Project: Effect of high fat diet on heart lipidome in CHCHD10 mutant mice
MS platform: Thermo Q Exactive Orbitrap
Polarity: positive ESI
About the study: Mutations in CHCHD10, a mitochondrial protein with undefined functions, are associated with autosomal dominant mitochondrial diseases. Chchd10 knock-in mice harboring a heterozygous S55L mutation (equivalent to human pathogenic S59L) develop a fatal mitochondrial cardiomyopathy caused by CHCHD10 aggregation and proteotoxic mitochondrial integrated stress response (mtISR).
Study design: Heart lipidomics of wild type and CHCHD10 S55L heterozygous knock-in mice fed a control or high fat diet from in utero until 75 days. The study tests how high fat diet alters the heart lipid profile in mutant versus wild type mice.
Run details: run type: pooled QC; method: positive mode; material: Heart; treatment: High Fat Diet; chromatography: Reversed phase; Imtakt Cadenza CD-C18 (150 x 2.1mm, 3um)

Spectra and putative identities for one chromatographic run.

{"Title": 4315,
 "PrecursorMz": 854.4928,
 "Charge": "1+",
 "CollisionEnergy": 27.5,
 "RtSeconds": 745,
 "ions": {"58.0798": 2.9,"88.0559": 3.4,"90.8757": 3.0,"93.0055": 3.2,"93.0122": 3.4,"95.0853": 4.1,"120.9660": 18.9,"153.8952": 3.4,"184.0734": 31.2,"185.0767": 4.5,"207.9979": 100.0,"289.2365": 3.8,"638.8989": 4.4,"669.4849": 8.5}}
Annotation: Main product ions: 207.9979 C3H8NNaO6P+, 95.0853 C7H11+. Ion C46H74NNaO10P+, likely [M+Na]+ of C46H74NO10P; structure open. Likely class: Glycerophospholipids.

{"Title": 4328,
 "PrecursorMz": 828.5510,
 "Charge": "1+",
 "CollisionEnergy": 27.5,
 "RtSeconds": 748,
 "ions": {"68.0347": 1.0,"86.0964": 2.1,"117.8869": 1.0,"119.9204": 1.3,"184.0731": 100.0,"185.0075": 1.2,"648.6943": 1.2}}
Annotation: Lipid: PC 40:9 (C48H78NO8P, [M+H]+).

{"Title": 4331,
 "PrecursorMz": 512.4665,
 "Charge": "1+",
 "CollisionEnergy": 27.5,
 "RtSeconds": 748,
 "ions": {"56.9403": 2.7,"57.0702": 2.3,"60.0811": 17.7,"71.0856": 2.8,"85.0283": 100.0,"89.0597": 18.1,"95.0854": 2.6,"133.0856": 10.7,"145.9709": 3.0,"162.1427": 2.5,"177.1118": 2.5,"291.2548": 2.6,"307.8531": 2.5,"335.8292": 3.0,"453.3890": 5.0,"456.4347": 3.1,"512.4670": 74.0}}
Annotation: Main product ions: 85.0283 C4H5O2+, 60.0811 C3H10N+. Ion formula C31H62NO4+; adduct and structure open. Likely class: Fatty Acyls.

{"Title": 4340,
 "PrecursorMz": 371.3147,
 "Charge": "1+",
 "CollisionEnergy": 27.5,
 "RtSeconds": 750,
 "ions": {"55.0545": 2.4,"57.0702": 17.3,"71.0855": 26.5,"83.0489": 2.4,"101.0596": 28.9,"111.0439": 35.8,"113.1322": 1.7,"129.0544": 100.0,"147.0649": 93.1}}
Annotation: [M+H]+, C22H42O4, CCCCC(CC)COC(=O)CCCCC(=O)OCC(CC)CCCC, Di(2-ethylhexyl) adipate [level 2]. (Fatty Acyls)

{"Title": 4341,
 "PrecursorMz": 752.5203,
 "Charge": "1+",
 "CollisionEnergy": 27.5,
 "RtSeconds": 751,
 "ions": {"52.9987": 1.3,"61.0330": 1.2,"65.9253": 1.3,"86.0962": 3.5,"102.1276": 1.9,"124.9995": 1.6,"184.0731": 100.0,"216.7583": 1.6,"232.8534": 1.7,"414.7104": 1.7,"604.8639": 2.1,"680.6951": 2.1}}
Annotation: phosphatidylcholine; PC 34:5; C42H74NO8P; [M+H]+. Only the total of carbons and double bonds is known.

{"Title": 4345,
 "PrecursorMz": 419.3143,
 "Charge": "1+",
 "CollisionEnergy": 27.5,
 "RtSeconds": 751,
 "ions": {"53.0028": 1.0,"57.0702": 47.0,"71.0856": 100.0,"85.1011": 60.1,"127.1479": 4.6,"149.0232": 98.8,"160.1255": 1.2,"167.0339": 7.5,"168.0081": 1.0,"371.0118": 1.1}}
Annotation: Assigned ions: 149.0232 C8H5O3+, 85.1011 C6H13+, 71.0856 C5H11+. Formula only (level 4): C26H42O4, [M+H]+.

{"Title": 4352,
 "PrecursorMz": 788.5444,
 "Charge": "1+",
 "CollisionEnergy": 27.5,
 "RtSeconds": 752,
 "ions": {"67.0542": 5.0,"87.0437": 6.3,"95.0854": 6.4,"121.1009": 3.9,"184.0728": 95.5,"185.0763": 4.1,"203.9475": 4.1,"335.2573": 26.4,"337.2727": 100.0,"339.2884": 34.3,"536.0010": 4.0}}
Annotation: Main product ions: 339.2884 C21H39O3+, 337.2727 C21H37O3+, 335.2573 C21H35O3+, 95.0854 C7H11+, 87.0437 C4H7O2+, 67.0542 C5H7+. Ion formula C42H79NO10P+; adduct and structure open. Likely class: Glycerophospholipids.

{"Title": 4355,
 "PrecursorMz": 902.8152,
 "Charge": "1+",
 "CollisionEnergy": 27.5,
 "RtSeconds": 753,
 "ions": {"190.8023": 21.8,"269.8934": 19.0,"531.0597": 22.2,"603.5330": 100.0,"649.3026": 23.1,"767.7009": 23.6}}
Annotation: Ion formula C57H108NO6+; adduct and structure open. Likely class: Glycerolipids.

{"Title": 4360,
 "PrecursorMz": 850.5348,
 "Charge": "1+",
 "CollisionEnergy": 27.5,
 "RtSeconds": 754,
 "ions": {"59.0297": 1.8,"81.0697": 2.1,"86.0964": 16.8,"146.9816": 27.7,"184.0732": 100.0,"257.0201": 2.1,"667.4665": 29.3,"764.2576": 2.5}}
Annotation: Assigned ions: 146.9816 C2H5NaO4P+, 86.0964 C5H12N+. Ion formula C48H78NNaO8P+; adduct and structure open. Likely class: Glycerophospholipids.

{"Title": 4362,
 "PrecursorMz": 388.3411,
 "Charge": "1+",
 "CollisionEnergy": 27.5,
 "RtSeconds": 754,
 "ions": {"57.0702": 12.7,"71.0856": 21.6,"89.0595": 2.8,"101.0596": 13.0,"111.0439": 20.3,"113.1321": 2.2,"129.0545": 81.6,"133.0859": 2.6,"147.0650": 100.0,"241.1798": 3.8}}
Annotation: Fragment formulas: 147.0650 C6H11O4+, 129.0545 C6H9O3+, 71.0856 C5H11+. Ion formula C22H46NO4+; adduct and structure open. Likely class: Fatty Acyls.

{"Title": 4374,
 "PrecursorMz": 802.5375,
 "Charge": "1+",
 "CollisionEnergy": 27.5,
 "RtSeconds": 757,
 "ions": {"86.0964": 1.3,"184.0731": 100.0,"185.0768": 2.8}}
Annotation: Ion formula C46H77NO8P+; adduct and structure open. Likely class: Glycerophospholipids.

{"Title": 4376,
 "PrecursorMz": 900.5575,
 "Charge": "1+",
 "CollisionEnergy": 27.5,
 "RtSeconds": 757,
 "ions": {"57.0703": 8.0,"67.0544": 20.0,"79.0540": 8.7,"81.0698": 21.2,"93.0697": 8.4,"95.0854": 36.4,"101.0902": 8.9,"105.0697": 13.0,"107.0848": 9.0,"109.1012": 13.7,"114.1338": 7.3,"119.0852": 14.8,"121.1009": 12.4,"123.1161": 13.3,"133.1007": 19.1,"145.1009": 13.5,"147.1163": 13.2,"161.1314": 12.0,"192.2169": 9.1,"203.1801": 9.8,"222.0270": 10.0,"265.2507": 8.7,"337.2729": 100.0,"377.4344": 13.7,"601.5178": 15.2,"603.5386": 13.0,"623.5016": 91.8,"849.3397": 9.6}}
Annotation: Main product ions: 337.2729 C21H37O3+, 95.0854 C7H11+, 81.0698 C6H9+, 67.0544 C5H7+. Fragments are those of a phosphatidylinositol. Mass fits PI 38:6, C47H79O13P, as [M+NH4]+.

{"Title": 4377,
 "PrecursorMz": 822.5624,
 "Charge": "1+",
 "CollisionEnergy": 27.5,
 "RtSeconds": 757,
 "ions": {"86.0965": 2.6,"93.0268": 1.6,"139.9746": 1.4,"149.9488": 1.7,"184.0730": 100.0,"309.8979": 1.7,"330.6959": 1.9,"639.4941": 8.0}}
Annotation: Ion formula C44H82NNaO9P+; adduct and structure open. Likely class: Glycerophospholipids. Another ion of the same compound would help confirm this.

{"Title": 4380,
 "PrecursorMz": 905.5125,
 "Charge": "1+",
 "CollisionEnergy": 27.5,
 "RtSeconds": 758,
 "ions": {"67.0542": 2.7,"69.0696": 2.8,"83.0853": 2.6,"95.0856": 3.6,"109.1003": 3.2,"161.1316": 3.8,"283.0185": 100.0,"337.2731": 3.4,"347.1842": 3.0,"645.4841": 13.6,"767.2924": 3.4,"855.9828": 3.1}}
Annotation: [M+Na]+ of PI 38:6, C47H79O13P.

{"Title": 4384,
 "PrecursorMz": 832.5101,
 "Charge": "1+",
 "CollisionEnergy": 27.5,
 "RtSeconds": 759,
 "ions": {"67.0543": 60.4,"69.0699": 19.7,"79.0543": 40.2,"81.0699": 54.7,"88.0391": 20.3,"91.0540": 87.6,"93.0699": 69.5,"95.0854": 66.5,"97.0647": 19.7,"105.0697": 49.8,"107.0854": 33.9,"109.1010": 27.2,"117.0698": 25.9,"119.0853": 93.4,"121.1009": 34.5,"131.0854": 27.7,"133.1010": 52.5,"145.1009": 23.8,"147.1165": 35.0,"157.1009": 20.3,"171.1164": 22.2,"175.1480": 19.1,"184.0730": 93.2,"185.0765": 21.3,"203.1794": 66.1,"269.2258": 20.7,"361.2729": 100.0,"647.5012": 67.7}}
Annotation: Fragments: 361.2729 C23H37O3+, 203.1794 C15H23+, 119.0853 C9H11+, 95.0854 C7H11+, 93.0699 C7H9+, 91.0540 C7H7+. Fragments are those of a phosphatidylserine. Mass fits PS 40:8, C46H74NO10P, as [M+H]+. Sum composition; the individual chains are not resolved.

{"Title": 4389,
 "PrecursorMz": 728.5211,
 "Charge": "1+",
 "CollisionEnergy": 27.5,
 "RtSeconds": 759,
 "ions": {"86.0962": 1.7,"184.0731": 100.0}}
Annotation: [M+H]+ of PC 32:3, C40H74NO8P.

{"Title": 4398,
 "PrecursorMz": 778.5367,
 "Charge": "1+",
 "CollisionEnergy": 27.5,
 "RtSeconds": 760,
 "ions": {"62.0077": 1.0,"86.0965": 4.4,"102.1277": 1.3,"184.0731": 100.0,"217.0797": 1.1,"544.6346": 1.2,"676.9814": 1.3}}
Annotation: Fragments are those of a phosphatidylcholine. Mass fits PC 36:6, C44H76NO8P, as [M+H]+.

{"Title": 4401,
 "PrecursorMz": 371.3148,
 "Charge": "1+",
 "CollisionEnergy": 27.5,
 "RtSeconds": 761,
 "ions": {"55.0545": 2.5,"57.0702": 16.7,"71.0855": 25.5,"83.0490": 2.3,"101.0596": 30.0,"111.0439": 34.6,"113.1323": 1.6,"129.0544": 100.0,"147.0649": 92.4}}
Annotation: Peaks explained: 147.0649 C6H11O4+, 129.0544 C6H9O3+, 111.0439 C6H7O2+, 101.0596 C5H9O2+. Level 2: Di(2-ethylhexyl) adipate | C22H42O4 | [M+H]+ | CCCCC(CC)COC(=O)CCCCC(=O)OCC(CC)CCCC

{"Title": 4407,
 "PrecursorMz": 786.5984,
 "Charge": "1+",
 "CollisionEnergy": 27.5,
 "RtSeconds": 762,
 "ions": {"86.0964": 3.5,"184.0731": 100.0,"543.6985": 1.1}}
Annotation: Ion formula C44H85NO8P+; adduct and structure open.

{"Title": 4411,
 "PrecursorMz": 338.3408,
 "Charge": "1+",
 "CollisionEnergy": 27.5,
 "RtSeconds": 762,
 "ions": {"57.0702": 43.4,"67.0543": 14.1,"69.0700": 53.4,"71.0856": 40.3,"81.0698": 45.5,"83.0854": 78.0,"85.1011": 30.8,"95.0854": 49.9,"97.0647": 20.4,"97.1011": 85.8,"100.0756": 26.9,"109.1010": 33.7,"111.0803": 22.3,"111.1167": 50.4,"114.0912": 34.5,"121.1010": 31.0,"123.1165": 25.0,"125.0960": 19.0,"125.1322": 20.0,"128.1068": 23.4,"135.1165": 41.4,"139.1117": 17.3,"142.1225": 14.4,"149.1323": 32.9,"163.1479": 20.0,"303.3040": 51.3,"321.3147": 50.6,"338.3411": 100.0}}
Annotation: Fragment formulas: 97.1011 C7H13+, 83.0854 C6H11+. FA 22:1 amide, C22H43NO, [M+H]+ (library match).

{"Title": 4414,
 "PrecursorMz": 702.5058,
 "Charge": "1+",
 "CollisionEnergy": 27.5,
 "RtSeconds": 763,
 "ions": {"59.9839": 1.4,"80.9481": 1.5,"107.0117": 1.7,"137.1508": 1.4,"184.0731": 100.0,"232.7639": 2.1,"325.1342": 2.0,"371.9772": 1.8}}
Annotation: Level 3: PC 30:2 | C38H72NO8P | [M+H]+.

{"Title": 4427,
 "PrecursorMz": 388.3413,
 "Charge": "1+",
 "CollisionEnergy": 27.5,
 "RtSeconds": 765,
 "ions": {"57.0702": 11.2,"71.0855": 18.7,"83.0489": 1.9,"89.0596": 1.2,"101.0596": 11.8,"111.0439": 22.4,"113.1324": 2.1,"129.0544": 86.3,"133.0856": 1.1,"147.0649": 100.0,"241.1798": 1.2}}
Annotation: Ion formula C22H46NO4+; adduct and structure open. Likely class: Fatty Acyls.
